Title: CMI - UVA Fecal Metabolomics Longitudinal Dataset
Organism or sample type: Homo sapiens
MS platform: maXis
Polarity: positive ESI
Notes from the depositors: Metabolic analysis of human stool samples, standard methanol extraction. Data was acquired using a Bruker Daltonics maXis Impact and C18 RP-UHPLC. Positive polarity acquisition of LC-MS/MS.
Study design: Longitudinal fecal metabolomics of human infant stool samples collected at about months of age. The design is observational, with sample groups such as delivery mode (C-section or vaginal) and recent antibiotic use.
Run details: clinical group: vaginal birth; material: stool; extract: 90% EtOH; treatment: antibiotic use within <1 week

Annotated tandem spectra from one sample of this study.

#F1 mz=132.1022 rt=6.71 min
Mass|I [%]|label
75.9458|4|
86.0965|100|C5H12N+ loss of CH2O2
87.0910|6|
89.0010|7|
98.0062|6|
110.0082|9|
113.9696|9|
115.9614|4|
132.0991|19|
Annotation: Ion C6H14NO2+, likely [M+H]+ of C6H13NO2; structure open.
Candidates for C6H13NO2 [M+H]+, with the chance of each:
  Isoleucine, CCC(C)C(N)C(=O)O 19%
  Leucine, CC(C)CC(N)C(=O)O 5%
  not listed 76%

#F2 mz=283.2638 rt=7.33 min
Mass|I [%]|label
81.0678|32|
83.0851|100|C6H11+
85.1008|25|C6H13+
95.0849|87|C7H11+
97.1016|57|C7H13+
107.0856|54|C8H11+
111.0794|29|C7H11O+
111.1169|70|C8H15+
115.0737|35|
121.1024|43|
125.0981|37|
129.0901|39|C7H13O2+
135.1171|59|C10H15+
139.1104|29|C9H15O+
143.1051|24|
149.1320|78|C11H17+
151.1519|31|
153.1250|27|
163.1497|50|
167.1432|27|C11H19O+
177.1663|43|
223.2063|28|C15H27O+ loss of C3H8O
243.8898|25|
247.2432|84|
248.2425|24|
265.2518|70|C18H33O+ loss of H2O
266.2597|28|
279.9071|26|
Annotation: Ion formula C18H35O2+; adduct and structure open.

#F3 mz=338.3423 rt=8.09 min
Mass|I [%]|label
81.0691|8|C6H9+
83.0852|20|C6H11+
85.1004|5|C6H13+
86.0595|5|C4H8NO+
95.0845|7|C7H11+
97.0623|4|
97.1002|23|C7H13+
100.0739|9|
109.1007|10|C8H13+
111.0802|7|C7H11O+
111.1172|13|C8H15+
114.0912|7|C6H12NO+
121.1010|9|C9H13+
123.1138|5|
125.1314|10|C9H17+
128.1064|5|C7H14NO+
135.1180|10|
137.1336|5|
142.1231|15|C8H16NO+
149.1325|7|C11H17+
153.1301|7|
163.1452|6|
198.1852|9|C12H24NO+
268.2653|5|
303.3073|21|
321.3160|37|C22H41O+ loss of NH3
322.3195|4|
338.3431|100|C22H44NO+ (precursor)
Annotation: Ion C22H44NO+, likely [M+H]+ of C22H43NO; structure open.

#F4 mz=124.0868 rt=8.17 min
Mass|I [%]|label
77.0374|8|
82.0640|5|C5H8N+ loss of CH2N2
83.0603|17|C4H7N2+ loss of C2H3N
83.9328|5|
95.0469|5|C4H5N3+•
95.0830|6|
115.9647|4|
124.0866|100|C6H10N3+ (precursor)
Annotation: Ion formula C6H10N3+; adduct and structure open.

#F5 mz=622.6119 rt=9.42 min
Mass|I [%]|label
82.0638|5|
93.0670|4|
123.1181|7|
125.9920|8|
186.1230|4|
247.2405|8|C18H31+
248.2524|4|
252.2701|7|
264.2698|100|
265.2701|25|
274.9323|5|
282.2798|11|C18H36NO+
283.2646|7|
283.2959|6|
311.2967|23|
331.9577|7|
340.3607|4|
389.2455|4|
496.8248|5|
505.3372|4|
540.0114|5|
563.3848|5|
586.5850|8|
604.5996|33|C40H78NO2+ loss of H2O
605.6140|15|
619.4263|9|
620.4368|5|
620.4805|5|
Annotation: Fragments are those of a ceramide. Mass fits Cer 18:1;O2/22:0, C40H79NO3, as [M+H]+. Double-bond positions are not determined.
